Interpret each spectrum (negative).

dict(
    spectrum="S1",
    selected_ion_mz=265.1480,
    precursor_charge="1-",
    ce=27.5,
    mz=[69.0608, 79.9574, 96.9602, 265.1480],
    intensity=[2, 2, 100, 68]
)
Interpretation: Ion C12H25O4S-, likely [M-H]- of C12H26O4S; structure open. Likely class: Organic sulfuric acids and derivatives. (p = 0.93).
Structure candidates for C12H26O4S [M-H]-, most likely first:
30% Dodecyl sulfate, CCCCCCCCCCCCOS(=O)(=O)O
6% dodecan-6-yl hydrogen sulfate, CCCCCCC(CCCCC)OS(=O)(=O)O
5% dodecan-5-yl hydrogen sulfate, CCCCCCCC(CCCC)OS(=O)(=O)O
4% 4-methylundecyl hydrogen sulfate, CCCCCCCC(C)CCCOS(=O)(=O)O
4% 7-methylundecyl hydrogen sulfate, CCCCC(C)CCCCCCOS(=O)(=O)O
51% none of these
Peak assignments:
96.9602: HO4S-
265.1480: C12H25O4S- precursor

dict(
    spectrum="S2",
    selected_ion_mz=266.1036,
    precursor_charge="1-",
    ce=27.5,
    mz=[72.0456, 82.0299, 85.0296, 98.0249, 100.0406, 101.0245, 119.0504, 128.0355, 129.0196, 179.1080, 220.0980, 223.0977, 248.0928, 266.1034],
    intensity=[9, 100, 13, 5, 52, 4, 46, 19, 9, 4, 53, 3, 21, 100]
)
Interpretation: The ion is C13H16NO5-. (p = 1.00).
Peak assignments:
72.0456: C3H6NO-
82.0299: C4H4NO-
85.0296: C4H5O2-
98.0249: C4H4NO2-
100.0406: C4H6NO2-
101.0245: C4H5O3-
119.0504: C8H7O-
128.0355: C5H6NO3-
129.0196: C5H5O4-
220.0980: C12H14NO3- (loss of CH2O2)
248.0928: C13H14NO4- (loss of H2O)
266.1034: C13H16NO5- precursor

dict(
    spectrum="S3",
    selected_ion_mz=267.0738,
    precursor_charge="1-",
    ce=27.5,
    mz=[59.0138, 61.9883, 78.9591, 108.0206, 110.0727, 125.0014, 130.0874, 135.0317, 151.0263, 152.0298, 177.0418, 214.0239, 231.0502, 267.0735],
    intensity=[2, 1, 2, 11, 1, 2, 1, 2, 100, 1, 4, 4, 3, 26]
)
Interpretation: Ion C10H11N4O5-, likely [M-H]- of C10H12N4O5; structure open. Likely class: Purine nucleosides. (p = 0.98).
Structure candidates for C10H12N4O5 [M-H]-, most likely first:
14% O=c1[nH]c(=O)c2ncn(C3CC(O)C(CO)O3)c2[nH]1
11% xanthosine, O=c1nc(O)c2c(ncn2C2CC(O)C(CO)O2)[nH]1
4% O=c1[nH]c2ncn(C3CC(O)C(CO)O3)c(=O)c2[nH]1
71% none of these
Peak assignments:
108.0206: C4H2N3O-
151.0263: C5H3N4O2-
267.0735: C10H11N4O5- precursor

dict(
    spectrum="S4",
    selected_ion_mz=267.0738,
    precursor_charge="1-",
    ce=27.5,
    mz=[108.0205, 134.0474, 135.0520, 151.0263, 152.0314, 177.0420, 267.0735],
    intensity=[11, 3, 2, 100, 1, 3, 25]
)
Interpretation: Ion C10H11N4O5-, likely [M-H]- of C10H12N4O5; structure open. Likely class: Purine nucleosides. (p = 1.00).
Structure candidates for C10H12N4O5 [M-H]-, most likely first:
14% O=c1[nH]c(=O)c2ncn(C3CC(O)C(CO)O3)c2[nH]1
11% xanthosine, O=c1nc(O)c2c(ncn2C2CC(O)C(CO)O2)[nH]1
4% O=c1[nH]c2ncn(C3CC(O)C(CO)O3)c(=O)c2[nH]1
71% none of these
Peak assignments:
108.0205: C4H2N3O-
151.0263: C5H3N4O2-
267.0735: C10H11N4O5- precursor

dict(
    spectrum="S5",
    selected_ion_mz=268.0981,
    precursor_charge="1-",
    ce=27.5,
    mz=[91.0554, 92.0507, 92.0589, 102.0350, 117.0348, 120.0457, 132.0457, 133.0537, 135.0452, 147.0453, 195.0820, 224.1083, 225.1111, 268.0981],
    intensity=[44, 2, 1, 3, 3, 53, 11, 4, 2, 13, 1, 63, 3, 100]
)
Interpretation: [M-H]- of N-Benzoyl-l-phenylalanine (C16H15NO3); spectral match. O=C(NC(Cc1ccccc1)C(=O)O)c1ccccc1 A positional isomer or stereoisomer could give the same spectrum. Compound class: Organic acids and derivatives / Carboxylic acids and derivatives. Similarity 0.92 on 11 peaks.
Peak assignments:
91.0554: C7H7- from *Cc1ccccc1
92.0507: C6H6N-
102.0350: C7H4N-
120.0457: C7H6NO- from *NC(=O)c1ccccc1
132.0457: C8H6NO-
135.0452: C8H7O2-
147.0453: C9H7O2- from *C(Cc1ccccc1)C(=O)O
195.0820: C14H11O- (loss of C2H3NO2)
224.1083: C15H14NO- (loss of CO2)
268.0981: C16H14NO3- precursor

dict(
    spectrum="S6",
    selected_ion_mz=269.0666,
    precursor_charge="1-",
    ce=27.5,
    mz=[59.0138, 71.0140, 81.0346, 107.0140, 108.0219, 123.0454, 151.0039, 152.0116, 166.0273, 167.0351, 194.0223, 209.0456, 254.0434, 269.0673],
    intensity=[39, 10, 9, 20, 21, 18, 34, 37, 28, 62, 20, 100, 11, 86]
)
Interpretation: The ion is C12H13O7-. (p = 1.00).
Peak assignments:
59.0138: C2H3O2-
71.0140: C3H3O2-
81.0346: C5H5O-
108.0219: C6H4O2-•
123.0454: C7H7O2-
152.0116: C7H4O4-•
166.0273: C8H6O4-•
167.0351: C8H7O4-
194.0223: C9H6O5-•
209.0456: C10H9O5- (loss of C2H4O2)
254.0434: C11H10O7-•
269.0673: C12H13O7- precursor

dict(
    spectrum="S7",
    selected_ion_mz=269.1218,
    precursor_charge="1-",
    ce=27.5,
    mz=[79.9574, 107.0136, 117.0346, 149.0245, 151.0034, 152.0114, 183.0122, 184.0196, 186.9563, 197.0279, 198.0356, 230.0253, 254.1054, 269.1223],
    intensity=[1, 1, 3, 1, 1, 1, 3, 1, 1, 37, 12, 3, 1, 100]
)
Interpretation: Ion C14H21O3S-, likely [M-H]- of C14H22O3S; structure open. Likely class: Benzene and substituted derivatives. (p = 0.97).
Structure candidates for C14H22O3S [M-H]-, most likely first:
19% 4-(2,4,4-trimethylpentan-2-yl)benzenesulfonic acid, CC(C)(C)CC(C)(C)c1ccc(S(=O)(=O)O)cc1
13% 4-(2-methylheptan-2-yl)benzenesulfonic acid, CCCCCC(C)(C)c1ccc(S(=O)(=O)O)cc1
68% none of these
Peak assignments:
117.0346: C8H5O-
183.0122: C8H7O3S- (loss of C6H14)
197.0279: C9H9O3S- (loss of C5H12)
198.0356: C9H10O3S-•
269.1223: C14H21O3S- precursor

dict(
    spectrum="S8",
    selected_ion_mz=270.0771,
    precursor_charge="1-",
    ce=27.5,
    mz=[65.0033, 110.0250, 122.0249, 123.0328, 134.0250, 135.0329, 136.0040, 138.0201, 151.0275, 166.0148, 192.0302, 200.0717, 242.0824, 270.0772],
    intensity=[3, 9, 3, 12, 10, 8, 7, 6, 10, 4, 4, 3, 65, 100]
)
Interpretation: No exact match. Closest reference: Dihydrobaicalein, O=C1CC(c2ccccc2)Oc2cc(O)c(O)c(O)c21 ([M-H]- 271.0612), shifted by -0.9840 (+HN -O). 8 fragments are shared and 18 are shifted. That gives C15H13NO4 ([M-H]-). Likely change: O replaced by NH (such as acid to amide). The formula is firmer than the structure.
Peak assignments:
65.0033: C4HO-
110.0250: C5H4NO2-
122.0249: C6H4NO2-
123.0328: C6H5NO2-•
135.0329: C7H5NO2-•
138.0201: C6H4NO3-
151.0275: C7H5NO3-•
166.0148: C7H4NO4-
192.0302: C9H6NO4- (loss of C6H6)
200.0717: C12H10NO2- (loss of C3H2O2)
242.0824: C14H12NO3- (loss of CO)
270.0772: C15H12NO4- precursor

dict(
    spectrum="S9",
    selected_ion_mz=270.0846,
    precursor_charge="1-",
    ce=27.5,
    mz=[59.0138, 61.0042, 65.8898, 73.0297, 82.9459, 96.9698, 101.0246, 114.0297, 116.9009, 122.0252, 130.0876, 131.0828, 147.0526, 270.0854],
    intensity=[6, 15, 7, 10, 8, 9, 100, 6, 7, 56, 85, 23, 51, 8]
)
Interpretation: Level 4: C9H13N5O5 | [M-H]-.
Peak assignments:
59.0138: C2H3O2-
73.0297: C3H5O2-
101.0246: C4H5O3-
122.0252: C6H4NO2-
130.0876: C6H12NO2-
270.0854: C9H12N5O5- precursor

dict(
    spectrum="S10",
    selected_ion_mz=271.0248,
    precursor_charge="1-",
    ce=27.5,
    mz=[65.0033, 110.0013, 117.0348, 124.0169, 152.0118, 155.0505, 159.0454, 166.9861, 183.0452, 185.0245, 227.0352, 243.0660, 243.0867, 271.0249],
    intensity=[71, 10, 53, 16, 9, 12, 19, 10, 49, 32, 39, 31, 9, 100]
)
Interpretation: Ion C14H7O6-, likely [M-H]- of C14H8O6; structure open. (p = 0.95).
Peak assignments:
65.0033: C4HO-
155.0505: C11H7O-
183.0452: C12H7O2- (loss of C2O4)
227.0352: C13H7O4- (loss of CO2)
271.0249: C14H7O6- precursor

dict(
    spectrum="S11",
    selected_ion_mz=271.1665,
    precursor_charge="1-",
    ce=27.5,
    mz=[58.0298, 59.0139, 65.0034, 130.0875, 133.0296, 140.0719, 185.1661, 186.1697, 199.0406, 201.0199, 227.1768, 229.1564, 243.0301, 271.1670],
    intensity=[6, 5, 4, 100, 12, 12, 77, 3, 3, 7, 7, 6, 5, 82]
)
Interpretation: The ion is C13H23N2O4-. Likely class: Carboxylic acids and derivatives. (p = 1.00).
Peak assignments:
58.0298: C2H4NO-
59.0139: C2H3O2-
65.0034: C4HO-
130.0875: C6H12NO2-
133.0296: C8H5O2-
140.0719: C7H10NO2-
185.1661: C10H21N2O- (loss of C3H2O3)
227.1768: C12H23N2O2- (loss of CO2)
229.1564: C11H21N2O3- (loss of C2H2O)
271.1670: C13H23N2O4- precursor

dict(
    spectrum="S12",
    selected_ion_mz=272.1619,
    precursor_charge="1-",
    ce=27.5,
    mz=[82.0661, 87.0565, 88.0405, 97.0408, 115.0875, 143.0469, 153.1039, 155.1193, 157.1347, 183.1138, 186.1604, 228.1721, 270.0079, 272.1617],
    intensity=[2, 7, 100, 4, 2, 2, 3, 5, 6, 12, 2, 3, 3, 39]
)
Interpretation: Ion C12H22N3O4-, likely [M-H]- of C12H23N3O4; structure open. (p = 0.97).
Peak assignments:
87.0565: C3H7N2O-
88.0405: C3H6NO2-
97.0408: C4H5N2O-
155.1193: C8H15N2O-
157.1347: C8H17N2O-
183.1138: C9H15N2O2- (loss of C3H7NO2)
272.1617: C12H22N3O4- precursor

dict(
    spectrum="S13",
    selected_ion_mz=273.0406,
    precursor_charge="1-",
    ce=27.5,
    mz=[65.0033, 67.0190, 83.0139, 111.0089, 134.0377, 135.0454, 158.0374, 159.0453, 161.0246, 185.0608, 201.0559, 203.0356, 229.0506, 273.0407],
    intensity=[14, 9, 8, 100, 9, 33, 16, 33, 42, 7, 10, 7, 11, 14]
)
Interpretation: The ion is C14H9O6-. (p = 1.00).
Peak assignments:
65.0033: C4HO-
67.0190: C4H3O-
83.0139: C4H3O2-
111.0089: C5H3O3-
158.0374: C10H6O2-•
159.0453: C10H7O2-
161.0246: C9H5O3-
185.0608: C12H9O2- (loss of C2O4)
201.0559: C12H9O3- (loss of C2O3)
203.0356: C11H7O4- (loss of C3H2O2)
229.0506: C13H9O4- (loss of CO2)
273.0407: C14H9O6- precursor

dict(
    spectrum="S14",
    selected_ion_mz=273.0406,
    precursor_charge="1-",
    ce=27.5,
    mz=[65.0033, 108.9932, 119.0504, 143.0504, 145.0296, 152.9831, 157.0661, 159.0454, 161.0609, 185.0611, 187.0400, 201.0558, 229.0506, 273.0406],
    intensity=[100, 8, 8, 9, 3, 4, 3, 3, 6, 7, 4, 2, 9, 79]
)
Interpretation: Ion C14H9O6-, likely [M-H]- of C14H10O6; structure open. (p = 0.99).
Peak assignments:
65.0033: C4HO-
143.0504: C10H7O-
185.0611: C12H9O2- (loss of C2O4)
187.0400: C11H7O3- (loss of C3H2O3)
229.0506: C13H9O4- (loss of CO2)
273.0406: C14H9O6- precursor

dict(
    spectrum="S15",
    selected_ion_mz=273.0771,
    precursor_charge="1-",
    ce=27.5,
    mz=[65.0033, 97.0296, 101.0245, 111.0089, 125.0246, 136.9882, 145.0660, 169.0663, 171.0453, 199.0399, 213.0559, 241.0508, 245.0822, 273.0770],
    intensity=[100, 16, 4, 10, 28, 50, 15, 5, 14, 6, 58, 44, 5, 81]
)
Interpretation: The ion is C15H13O5-. (p = 1.00).
Peak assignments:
65.0033: C4HO-
97.0296: C5H5O2-
101.0245: C4H5O3-
111.0089: C5H3O3-
125.0246: C6H5O3-
145.0660: C10H9O-
169.0663: C12H9O-
171.0453: C11H7O2-
199.0399: C12H7O3- (loss of C3H6O2)
213.0559: C13H9O3- (loss of C2H4O2)
241.0508: C14H9O4- (loss of CH4O)
245.0822: C14H13O4- (loss of CO)
273.0770: C15H13O5- precursor

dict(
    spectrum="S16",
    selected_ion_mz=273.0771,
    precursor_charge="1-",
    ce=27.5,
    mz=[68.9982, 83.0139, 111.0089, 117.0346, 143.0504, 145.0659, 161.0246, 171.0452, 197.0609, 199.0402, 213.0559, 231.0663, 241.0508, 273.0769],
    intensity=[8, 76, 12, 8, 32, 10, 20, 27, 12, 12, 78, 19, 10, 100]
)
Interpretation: The ion is C15H13O5-. (p = 1.00).
Peak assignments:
68.9982: C3HO2-
83.0139: C4H3O2-
111.0089: C5H3O3-
117.0346: C8H5O-
143.0504: C10H7O-
145.0659: C10H9O-
161.0246: C9H5O3-
171.0452: C11H7O2-
197.0609: C13H9O2- (loss of C2H4O3)
199.0402: C12H7O3- (loss of C3H6O2)
213.0559: C13H9O3- (loss of C2H4O2)
231.0663: C13H11O4- (loss of C2H2O)
241.0508: C14H9O4- (loss of CH4O)
273.0769: C15H13O5- precursor

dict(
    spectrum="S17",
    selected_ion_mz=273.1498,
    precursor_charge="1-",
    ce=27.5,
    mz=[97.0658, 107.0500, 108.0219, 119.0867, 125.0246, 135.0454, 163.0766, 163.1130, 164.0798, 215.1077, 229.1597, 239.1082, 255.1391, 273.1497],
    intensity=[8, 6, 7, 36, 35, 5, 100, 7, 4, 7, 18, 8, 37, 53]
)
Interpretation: The ion is C17H21O3-. (p = 1.00).
Peak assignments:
97.0658: C6H9O-
107.0500: C7H7O-
119.0867: C9H11-
125.0246: C6H5O3-
135.0454: C8H7O2-
163.0766: C10H11O2-
163.1130: C11H15O-
215.1077: C14H15O2- (loss of C3H6O)
229.1597: C16H21O- (loss of CO2)
239.1082: C16H15O2- (loss of CH6O)
255.1391: C17H19O2- (loss of H2O)
273.1497: C17H21O3- precursor

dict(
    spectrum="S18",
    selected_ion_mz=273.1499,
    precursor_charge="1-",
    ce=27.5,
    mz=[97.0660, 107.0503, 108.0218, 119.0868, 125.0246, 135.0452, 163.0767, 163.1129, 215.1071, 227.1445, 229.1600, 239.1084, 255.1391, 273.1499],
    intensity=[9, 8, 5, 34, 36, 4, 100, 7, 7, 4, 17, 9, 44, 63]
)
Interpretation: The ion is C17H21O3-. (p = 1.00).
Peak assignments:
97.0660: C6H9O-
107.0503: C7H7O-
119.0868: C9H11-
125.0246: C6H5O3-
135.0452: C8H7O2-
163.0767: C10H11O2-
163.1129: C11H15O-
215.1071: C14H15O2- (loss of C3H6O)
227.1445: C16H19O- (loss of CH2O2)
229.1600: C16H21O- (loss of CO2)
239.1084: C16H15O2- (loss of CH6O)
255.1391: C17H19O2- (loss of H2O)
273.1499: C17H21O3- precursor

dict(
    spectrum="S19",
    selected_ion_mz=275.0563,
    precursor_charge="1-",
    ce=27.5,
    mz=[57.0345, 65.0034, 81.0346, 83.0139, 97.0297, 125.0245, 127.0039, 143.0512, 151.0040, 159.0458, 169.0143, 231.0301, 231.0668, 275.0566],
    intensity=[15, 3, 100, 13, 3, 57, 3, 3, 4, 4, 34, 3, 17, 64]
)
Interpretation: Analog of phloretin (O=C(CCc1ccc(O)cc1)c1c(O)cc(O)cc1O); mass difference +1.9793, +O -CH2. 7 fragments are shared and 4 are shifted. That gives C14H12O6 ([M-H]-). The formula is firmer than the structure. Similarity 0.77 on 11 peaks.
Peak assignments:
57.0345: C3H5O-
65.0034: C4HO-
81.0346: C5H5O-
83.0139: C4H3O2-
97.0297: C5H5O2-
125.0245: C6H5O3-
127.0039: C5H3O4-
169.0143: C7H5O5-
275.0566: C14H11O6- precursor

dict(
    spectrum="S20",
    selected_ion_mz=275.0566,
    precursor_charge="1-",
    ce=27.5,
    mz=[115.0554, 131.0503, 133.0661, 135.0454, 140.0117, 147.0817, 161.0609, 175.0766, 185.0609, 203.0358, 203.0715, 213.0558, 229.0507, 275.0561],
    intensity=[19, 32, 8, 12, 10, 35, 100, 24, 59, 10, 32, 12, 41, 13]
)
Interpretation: The ion is C14H11O6-. (p = 1.00).
Peak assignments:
115.0554: C9H7-
131.0503: C9H7O-
135.0454: C8H7O2-
140.0117: C6H4O4-•
161.0609: C10H9O2-
175.0766: C11H11O2- (loss of C3O4)
185.0609: C12H9O2- (loss of C2H2O4)
203.0358: C11H7O4- (loss of C3H4O2)
203.0715: C12H11O3- (loss of C2O3)
213.0558: C13H9O3- (loss of CH2O3)
229.0507: C13H9O4- (loss of CH2O2)
275.0561: C14H11O6- precursor

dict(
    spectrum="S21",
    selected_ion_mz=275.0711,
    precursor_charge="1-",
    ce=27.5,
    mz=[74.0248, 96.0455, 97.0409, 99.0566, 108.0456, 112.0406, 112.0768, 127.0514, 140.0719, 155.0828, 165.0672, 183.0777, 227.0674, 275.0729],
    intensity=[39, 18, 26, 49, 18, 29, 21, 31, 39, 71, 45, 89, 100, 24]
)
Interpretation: Ion C10H15N2O5S-, likely [M-H]- of C10H16N2O5S; structure open. Likely class: Carboxylic acids and derivatives. (p = 1.00).
Peak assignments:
74.0248: C2H4NO2-
96.0455: C5H6NO-
97.0409: C4H5N2O-
99.0566: C4H7N2O-
108.0456: C6H6NO-
112.0406: C5H6NO2-
112.0768: C6H10NO-
127.0514: C5H7N2O2-
140.0719: C7H10NO2-
155.0828: C7H11N2O2-
165.0672: C8H9N2O2-
183.0777: C8H11N2O3- (loss of C2H4O2S)
227.0674: C9H11N2O5- (loss of CH4S)
275.0729: C10H15N2O5S- precursor

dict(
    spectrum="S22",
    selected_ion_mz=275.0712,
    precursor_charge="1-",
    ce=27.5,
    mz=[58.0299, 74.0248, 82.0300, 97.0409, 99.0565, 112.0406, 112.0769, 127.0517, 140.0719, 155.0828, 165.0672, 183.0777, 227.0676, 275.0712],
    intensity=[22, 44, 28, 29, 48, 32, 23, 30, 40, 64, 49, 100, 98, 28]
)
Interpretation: Ion C10H15N2O5S-, likely [M-H]- of C10H16N2O5S; structure open. Likely class: Carboxylic acids and derivatives. (p = 1.00).
Peak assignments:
58.0299: C2H4NO-
74.0248: C2H4NO2-
82.0300: C4H4NO-
97.0409: C4H5N2O-
99.0565: C4H7N2O-
112.0406: C5H6NO2-
112.0769: C6H10NO-
127.0517: C5H7N2O2-
140.0719: C7H10NO2-
155.0828: C7H11N2O2-
165.0672: C8H9N2O2-
183.0777: C8H11N2O3- (loss of C2H4O2S)
227.0676: C9H11N2O5- (loss of CH4S)
275.0712: C10H15N2O5S- precursor

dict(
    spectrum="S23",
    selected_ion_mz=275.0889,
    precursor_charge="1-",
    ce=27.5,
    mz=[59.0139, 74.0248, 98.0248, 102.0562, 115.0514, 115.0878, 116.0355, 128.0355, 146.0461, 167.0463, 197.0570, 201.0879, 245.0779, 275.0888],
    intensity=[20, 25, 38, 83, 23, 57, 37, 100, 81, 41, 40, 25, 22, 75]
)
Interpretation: Ion C10H15N2O7-, likely [M-H]- of C10H16N2O7; structure open. Likely class: Carboxylic acids and derivatives. (p = 0.97).
Structure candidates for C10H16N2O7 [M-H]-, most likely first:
22% CC(=O)NC(CO)C(=O)NC(CCC(=O)O)C(=O)O (in silico)
78% none of these
Peak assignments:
59.0139: C2H3O2-
74.0248: C2H4NO2-
98.0248: C4H4NO2-
102.0562: C4H8NO2-
115.0514: C4H7N2O2-
115.0878: C5H11N2O-
116.0355: C4H6NO3-
128.0355: C5H6NO3-
146.0461: C5H8NO4-
167.0463: C7H7N2O3-
197.0570: C8H9N2O4- (loss of C2H6O3)
201.0879: C8H13N2O4- (loss of C2H2O3)
245.0779: C9H13N2O6- (loss of CH2O)
275.0888: C10H15N2O7- precursor

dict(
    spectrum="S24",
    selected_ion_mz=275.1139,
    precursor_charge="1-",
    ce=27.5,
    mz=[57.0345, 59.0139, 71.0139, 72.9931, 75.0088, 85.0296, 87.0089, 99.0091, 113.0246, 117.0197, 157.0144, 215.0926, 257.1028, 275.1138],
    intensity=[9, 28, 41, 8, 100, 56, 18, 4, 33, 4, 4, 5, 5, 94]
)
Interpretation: Ion C12H19O7-, likely [M-H]- of C12H20O7; structure open. (p = 0.99).
Peak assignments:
57.0345: C3H5O-
59.0139: C2H3O2-
71.0139: C3H3O2-
72.9931: C2HO3-
75.0088: C2H3O3-
85.0296: C4H5O2-
87.0089: C3H3O3-
99.0091: C4H3O3-
113.0246: C5H5O3-
117.0197: C4H5O4-
215.0926: C10H15O5- (loss of C2H4O2)
257.1028: C12H17O6- (loss of H2O)
275.1138: C12H19O7- precursor

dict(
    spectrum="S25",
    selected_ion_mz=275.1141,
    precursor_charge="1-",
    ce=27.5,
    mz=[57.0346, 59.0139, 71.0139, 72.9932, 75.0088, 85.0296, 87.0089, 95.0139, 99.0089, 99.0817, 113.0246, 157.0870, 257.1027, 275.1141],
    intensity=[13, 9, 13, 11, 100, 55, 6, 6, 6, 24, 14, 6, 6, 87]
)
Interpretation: Ion C12H19O7-, likely [M-H]- of C12H20O7; structure open. (p = 0.97).
Peak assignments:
57.0346: C3H5O-
59.0139: C2H3O2-
71.0139: C3H3O2-
72.9932: C2HO3-
75.0088: C2H3O3-
85.0296: C4H5O2-
87.0089: C3H3O3-
95.0139: C5H3O2-
99.0089: C4H3O3-
99.0817: C6H11O-
113.0246: C5H5O3-
157.0870: C8H13O3-
257.1027: C12H17O6- (loss of H2O)
275.1141: C12H19O7- precursor

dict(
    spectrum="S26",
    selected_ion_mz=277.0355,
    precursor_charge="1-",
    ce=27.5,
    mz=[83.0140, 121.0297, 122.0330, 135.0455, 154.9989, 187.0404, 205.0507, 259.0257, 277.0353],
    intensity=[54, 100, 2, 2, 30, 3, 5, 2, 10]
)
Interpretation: The ion is C13H9O7-. (p = 1.00).
Peak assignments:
83.0140: C4H3O2-
121.0297: C7H5O2-
205.0507: C11H9O4- (loss of C2O3)
277.0353: C13H9O7- precursor

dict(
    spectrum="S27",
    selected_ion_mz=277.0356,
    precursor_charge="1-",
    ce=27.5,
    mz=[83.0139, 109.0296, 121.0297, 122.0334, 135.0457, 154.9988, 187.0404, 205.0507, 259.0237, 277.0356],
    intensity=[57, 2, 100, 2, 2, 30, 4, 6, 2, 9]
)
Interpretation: The ion is C13H9O7-. (p = 1.00).
Peak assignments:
83.0139: C4H3O2-
121.0297: C7H5O2-
205.0507: C11H9O4- (loss of C2O3)
277.0356: C13H9O7- precursor

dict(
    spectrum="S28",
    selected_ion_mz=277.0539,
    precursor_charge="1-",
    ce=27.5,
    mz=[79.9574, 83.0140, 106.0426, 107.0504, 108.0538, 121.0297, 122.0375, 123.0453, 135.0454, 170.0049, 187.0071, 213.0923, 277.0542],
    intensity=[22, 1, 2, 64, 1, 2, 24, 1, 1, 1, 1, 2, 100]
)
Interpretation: Ion C14H13O4S-, likely [M-H]- of C14H14O4S; structure open. (p = 1.00).
Structure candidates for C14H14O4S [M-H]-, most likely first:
10% 2-(2-hydroxy-3-methylphenyl)sulfonyl-6-methylphenol, Cc1cccc(S(=O)(=O)c2cccc(C)c2O)c1O
8% 2-(2-hydroxy-4-methylphenyl)sulfonyl-4-methylphenol, Cc1ccc(S(=O)(=O)c2cc(C)ccc2O)c(O)c1
4% 2-(2-hydroxy-4-methylphenyl)sulfonyl-5-methylphenol, Cc1ccc(S(=O)(=O)c2ccc(C)cc2O)c(O)c1
4% 2-(2-hydroxy-5-methylphenyl)sulfonyl-4-methylphenol, Cc1ccc(O)c(S(=O)(=O)c2cc(C)ccc2O)c1
4% 2-methyl-6-(2-methylphenoxy)benzenesulfonic acid, Cc1ccccc1Oc1cccc(C)c1S(=O)(=O)O
70% none of these
Peak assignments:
107.0504: C7H7O-
122.0375: C7H6O2-•
277.0542: C14H13O4S- precursor

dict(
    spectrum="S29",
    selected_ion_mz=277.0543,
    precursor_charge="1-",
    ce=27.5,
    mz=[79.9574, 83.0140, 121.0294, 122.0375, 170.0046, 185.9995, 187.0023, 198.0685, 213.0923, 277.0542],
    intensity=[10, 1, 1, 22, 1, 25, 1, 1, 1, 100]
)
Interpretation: Ion C14H13O4S-, likely [M-H]- of C14H14O4S; structure open. Likely class: Benzene and substituted derivatives. (p = 0.99).
Peak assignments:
121.0294: C7H5O2-
122.0375: C7H6O2-•
185.9995: C7H6O4S-•
277.0542: C14H13O4S- precursor

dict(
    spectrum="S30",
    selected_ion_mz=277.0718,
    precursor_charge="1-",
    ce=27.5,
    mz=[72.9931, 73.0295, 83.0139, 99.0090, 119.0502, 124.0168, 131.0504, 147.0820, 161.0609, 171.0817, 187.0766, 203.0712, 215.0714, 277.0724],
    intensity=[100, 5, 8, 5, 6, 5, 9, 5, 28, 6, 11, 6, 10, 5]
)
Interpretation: Ion C14H13O6-, likely [M-H]- of C14H14O6; structure open. (p = 0.99).
Peak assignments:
72.9931: C2HO3-
73.0295: C3H5O2-
83.0139: C4H3O2-
99.0090: C4H3O3-
119.0502: C8H7O-
131.0504: C9H7O-
147.0820: C10H11O-
161.0609: C10H9O2-
171.0817: C12H11O-
187.0766: C12H11O2- (loss of C2H2O4)
203.0712: C12H11O3- (loss of C2H2O3)
215.0714: C13H11O3- (loss of CH2O3)
277.0724: C14H13O6- precursor

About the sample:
Species named by the depositors: Scutellaria barbata
Instrument: Q Exactive
Dataset: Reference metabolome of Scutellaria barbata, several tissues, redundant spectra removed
